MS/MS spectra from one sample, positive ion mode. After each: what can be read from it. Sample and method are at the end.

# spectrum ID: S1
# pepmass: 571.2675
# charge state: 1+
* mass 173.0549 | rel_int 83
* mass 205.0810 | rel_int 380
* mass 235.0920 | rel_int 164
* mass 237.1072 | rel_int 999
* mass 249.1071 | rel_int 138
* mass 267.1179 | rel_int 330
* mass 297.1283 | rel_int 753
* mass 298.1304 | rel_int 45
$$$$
The ion is C18H36N12NaO8+. Confidence 0.98. Elutes at 128 s.

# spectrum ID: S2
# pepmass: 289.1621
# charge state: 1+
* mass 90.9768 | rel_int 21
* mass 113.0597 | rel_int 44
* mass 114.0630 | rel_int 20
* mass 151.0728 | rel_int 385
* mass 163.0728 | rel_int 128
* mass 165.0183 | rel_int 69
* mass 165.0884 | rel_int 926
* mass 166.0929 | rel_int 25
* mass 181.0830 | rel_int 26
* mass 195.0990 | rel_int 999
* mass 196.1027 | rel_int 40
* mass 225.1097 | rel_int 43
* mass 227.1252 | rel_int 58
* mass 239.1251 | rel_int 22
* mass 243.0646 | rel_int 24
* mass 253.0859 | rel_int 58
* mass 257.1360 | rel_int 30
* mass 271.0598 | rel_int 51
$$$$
C10H21N6O4+; most likely C10H20N6O4 as [M+H]+. No structure assigned. Class: Organooxygen compounds. Confidence 0.93. Elutes at 137 s.
Ranked candidates for C10H20N6O4 [M+H]+: COCN(CO)c1nc(N)nc(N(COC)COC)n1 0.50; COCNc1nc(NCOC)nc(N(CO)COC)n1 0.13; not listed 0.37

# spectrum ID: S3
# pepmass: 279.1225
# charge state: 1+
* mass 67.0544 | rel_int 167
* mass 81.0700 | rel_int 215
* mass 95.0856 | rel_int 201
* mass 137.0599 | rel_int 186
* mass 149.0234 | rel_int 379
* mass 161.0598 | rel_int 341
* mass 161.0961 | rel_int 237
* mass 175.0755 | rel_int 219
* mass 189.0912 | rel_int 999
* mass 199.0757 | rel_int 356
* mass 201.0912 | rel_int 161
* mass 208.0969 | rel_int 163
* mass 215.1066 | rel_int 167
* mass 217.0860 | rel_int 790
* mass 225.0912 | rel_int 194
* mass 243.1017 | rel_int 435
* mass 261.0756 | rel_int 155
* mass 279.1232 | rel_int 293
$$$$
C15H19O5+; most likely C15H18O5 as [M+H]+. No structure assigned. Confidence 0.92. Elutes at 132 s.
Ranked candidates for C15H18O5 [M+H]+: Cc1cc(O)c2c(c1)C(=O)C1CC(O)C(O)CC1C2O 0.31; Solanolone, Cc1cc2c(cc1O)C(=O)C(O)C1CCC(O)C(O)C21 0.08; Dendryol F, Cc1cc(O)c2c(c1)C(=O)C1CCC(O)C(O)C1C2O 0.08; not listed 0.53

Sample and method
Sample origin: Alternaria
MS platform: Q Exactive
Study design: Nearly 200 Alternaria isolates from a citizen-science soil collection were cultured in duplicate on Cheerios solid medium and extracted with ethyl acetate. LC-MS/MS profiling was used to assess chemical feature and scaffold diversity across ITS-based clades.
Time: 3 weeks
Extract: ethyl acetate
Material: fungal culture extract
Method: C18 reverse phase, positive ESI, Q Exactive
Data set: Chemical and Genetic Fungal Diversity
